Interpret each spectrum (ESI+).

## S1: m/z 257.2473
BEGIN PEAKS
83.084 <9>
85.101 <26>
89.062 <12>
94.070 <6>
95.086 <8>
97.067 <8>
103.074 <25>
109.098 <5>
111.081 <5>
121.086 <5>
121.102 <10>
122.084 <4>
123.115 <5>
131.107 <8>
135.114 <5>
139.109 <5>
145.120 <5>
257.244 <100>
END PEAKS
Main product ions: 103.074 C5H11O2+, 85.101 C6H13+. C16H33O2+; most likely C16H32O2 as [M+H]+. No structure assigned. Class: Fatty Acyls. (p = 0.91). Eluted at 5.4 min.
Candidates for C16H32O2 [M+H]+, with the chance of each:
- 0.25 Methyl pentadecanoate, CCCCCCCCCCCCCCC(=O)OC
- 0.75 none of these

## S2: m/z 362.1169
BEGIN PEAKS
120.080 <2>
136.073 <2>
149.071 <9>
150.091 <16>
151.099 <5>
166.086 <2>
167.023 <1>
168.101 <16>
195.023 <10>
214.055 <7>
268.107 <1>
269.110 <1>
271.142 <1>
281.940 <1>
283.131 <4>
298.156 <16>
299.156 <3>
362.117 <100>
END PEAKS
Best structure, with high confidence: Omeprazole sulfone, COc1ccc2nc(S(=O)(=O)Cc3ncc(C)c(OC)c3C)[nH]c2c1 (C17H19N3O4S, [M+H]+). Class: Benzimidazoles. (p = 0.95). Eluted at 3.0 min.
Candidates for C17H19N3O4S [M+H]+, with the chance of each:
- 0.95 Omeprazole sulfone, COc1ccc2nc(S(=O)(=O)Cc3ncc(C)c(OC)c3C)[nH]c2c1
- 0.05 none of these

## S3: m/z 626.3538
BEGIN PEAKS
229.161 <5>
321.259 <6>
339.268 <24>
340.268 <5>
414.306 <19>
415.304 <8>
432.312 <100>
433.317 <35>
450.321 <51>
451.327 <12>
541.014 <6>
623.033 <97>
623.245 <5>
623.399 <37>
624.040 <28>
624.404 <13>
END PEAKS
Fragment formulas: 450.321 C26H44NO5+, 432.312 C26H42NO4+, 415.304 C23H43O6+, 339.268 C24H35O+. C32H52NO11+; most likely C32H51NO11 as [M+H]+. No structure assigned. Class: Steroids and steroid derivatives. (p = 0.97). Eluted at 3.4 min.
Candidates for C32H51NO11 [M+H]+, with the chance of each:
- 0.24 Glycochenodeoxycholic acid 3-glucuronide, CC(CCC(=O)NCC(=O)O)C1CCC2C3C(O)CC4CC(OC5OC(C(=O)O)C(O)C(O)C5O)CCC4(C)C3CCC12C
- 0.05 CC(CCC(=O)NCC(=O)O)C1CCC2C3CCC4CC(OC5OC(C(=O)O)C(O)C(O)C5O)CCC4(C)C3CC(O)C12C (in silico)
- 0.71 none of these

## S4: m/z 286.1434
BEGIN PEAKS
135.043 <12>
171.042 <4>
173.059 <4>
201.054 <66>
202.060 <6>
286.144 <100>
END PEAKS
Fragments: 201.054 C12H9O3+, 171.042 C11H7O2+, 135.043 C8H7O2+. Ion formula C17H20NO3+; adduct and structure open. Class: Benzodioxoles. (p = 1.00). Eluted at 3.9 min.

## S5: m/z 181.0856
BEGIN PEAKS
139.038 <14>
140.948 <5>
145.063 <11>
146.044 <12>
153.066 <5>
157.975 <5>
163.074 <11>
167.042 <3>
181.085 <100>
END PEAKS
Main product ions: 163.074 C10H11O2+, 145.063 C10H9O+, 139.038 C7H7O3+. C10H13O3+; most likely C10H12O3 as [M+H]+. No structure assigned. (p = 0.95). Eluted at 3.4 min.
Candidates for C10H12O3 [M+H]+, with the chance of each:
- 0.41 1-(2,4-Dihydroxyphenyl)-1-butanone, CCCC(=O)c1ccc(O)cc1O
- 0.04 4-hydroxy-6-pent-4-enylpyran-2-one, C=CCCCc1cc(O)cc(=O)o1
- 0.03 5-(2-hydroxyphenyl)oxolan-2-ol, Oc1ccccc1C1CCC(O)O1
- 0.52 none of these

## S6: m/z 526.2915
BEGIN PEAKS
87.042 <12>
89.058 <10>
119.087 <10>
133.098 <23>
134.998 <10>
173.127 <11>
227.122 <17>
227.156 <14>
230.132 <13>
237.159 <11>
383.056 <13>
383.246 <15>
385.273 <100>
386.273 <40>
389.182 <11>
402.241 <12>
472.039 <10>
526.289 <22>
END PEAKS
Fragment formulas: 402.241 C20H37NO5P+, 237.159 C11H26O3P+, 87.042 C4H7O2+. Fragments are those of a lysophosphatidylethanolamine. Mass fits LPE 22:6, C27H44NO7P, as [M+H]+. Eluted at 4.2 min.

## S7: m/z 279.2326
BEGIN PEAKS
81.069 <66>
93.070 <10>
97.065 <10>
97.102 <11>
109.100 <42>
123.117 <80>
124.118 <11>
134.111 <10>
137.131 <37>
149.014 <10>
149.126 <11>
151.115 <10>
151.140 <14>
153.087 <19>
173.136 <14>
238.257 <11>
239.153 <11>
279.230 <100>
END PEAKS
Fragment formulas: 123.117 C9H15+, 81.069 C6H9+. Ion formula C18H31O2+; adduct and structure open. (p = 0.97). Eluted at 5.0 min.

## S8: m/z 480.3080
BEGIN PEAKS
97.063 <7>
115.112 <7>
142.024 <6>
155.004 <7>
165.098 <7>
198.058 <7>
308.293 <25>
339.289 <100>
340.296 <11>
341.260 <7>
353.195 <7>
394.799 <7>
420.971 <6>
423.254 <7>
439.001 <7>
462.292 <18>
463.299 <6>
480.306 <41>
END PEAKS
Fragment formulas: 462.292 C23H45NO6P+, 339.289 C21H39O3+, 308.293 C20H38NO+, 97.063 C6H9O+. LPE 18:1, C23H46NO7P, [M+H]+; lysophosphatidylethanolamine by its class-specific fragments. Eluted at 4.4 min.

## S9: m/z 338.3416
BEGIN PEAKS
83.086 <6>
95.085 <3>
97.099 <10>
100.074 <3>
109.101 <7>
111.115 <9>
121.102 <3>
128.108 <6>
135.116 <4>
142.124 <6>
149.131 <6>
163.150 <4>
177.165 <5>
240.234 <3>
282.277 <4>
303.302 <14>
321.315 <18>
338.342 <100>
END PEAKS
Main product ions: 321.315 C22H41O+, 303.302 C22H39+, 97.099 C7H13+. C22H44NO+; most likely C22H43NO as [M+H]+. No structure assigned. Class: Fatty Acyls. (p = 0.96). Eluted at 5.9 min.

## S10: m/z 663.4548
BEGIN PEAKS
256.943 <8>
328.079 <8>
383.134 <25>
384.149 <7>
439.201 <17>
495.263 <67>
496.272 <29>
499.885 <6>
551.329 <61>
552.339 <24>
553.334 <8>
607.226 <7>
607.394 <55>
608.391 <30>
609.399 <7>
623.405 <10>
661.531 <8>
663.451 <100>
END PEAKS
Fragments: 607.394 C38H56O4P+, 551.329 C34H48O4P+, 495.263 C30H40O4P+. Ion formula C42H64O4P+; adduct and structure open. (p = 0.99). Eluted at 6.3 min.

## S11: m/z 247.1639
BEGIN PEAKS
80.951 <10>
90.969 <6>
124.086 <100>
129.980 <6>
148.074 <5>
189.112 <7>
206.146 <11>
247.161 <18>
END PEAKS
Main product ions: 189.112 C10H13N4+, 124.086 C6H10N3+. Ion formula C12H19N6+; adduct and structure open. (p = 0.92). Eluted at 6.6 min.

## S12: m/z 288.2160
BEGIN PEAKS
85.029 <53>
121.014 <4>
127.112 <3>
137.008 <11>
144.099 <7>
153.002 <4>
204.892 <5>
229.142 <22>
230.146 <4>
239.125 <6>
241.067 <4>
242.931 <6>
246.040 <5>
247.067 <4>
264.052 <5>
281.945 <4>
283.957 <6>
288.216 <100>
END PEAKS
Ion formula C15H30NO4+; adduct and structure open. Class: Fatty Acyls. (p = 0.99). Eluted at 3.1 min.

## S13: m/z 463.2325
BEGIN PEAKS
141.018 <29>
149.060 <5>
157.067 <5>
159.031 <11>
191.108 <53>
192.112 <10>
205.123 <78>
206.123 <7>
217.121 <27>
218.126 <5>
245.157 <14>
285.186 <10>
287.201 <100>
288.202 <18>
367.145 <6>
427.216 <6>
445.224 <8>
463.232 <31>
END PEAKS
Peaks explained: 287.201 C19H27O2+, 285.186 C19H25O2+, 217.121 C14H17O2+, 205.123 C13H17O2+, 191.108 C12H15O2+, 141.018 C6H5O4+. Ion formula C25H35O8+; adduct and structure open. (p = 0.98). Eluted at 3.8 min.

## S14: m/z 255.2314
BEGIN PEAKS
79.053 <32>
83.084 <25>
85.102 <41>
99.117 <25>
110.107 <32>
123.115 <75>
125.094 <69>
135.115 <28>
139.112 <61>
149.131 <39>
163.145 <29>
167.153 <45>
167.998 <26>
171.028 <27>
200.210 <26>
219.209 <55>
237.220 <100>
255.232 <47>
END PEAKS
Peaks explained: 237.220 C16H29O+, 219.209 C16H27+, 139.112 C9H15O+, 123.115 C9H15+, 85.102 C6H13+, 79.053 C6H7+. Ion formula C16H31O2+; adduct and structure open. (p = 0.99). Eluted at 5.2 min.

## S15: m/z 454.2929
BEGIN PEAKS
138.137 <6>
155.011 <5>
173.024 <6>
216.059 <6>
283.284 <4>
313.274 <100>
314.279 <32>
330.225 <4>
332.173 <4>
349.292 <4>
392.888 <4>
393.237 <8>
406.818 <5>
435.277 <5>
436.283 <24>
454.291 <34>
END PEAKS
Peaks explained: 436.283 C21H43NO6P+, 393.237 C19H38O6P+, 313.274 C19H37O3+. Lipid: LPE 16:0 (C21H44NO7P, [M+H]+). Eluted at 4.3 min.

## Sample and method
Sample origin: Homo sapiens
Acquired on: maXis
Study: DrugMetabolism
Tags: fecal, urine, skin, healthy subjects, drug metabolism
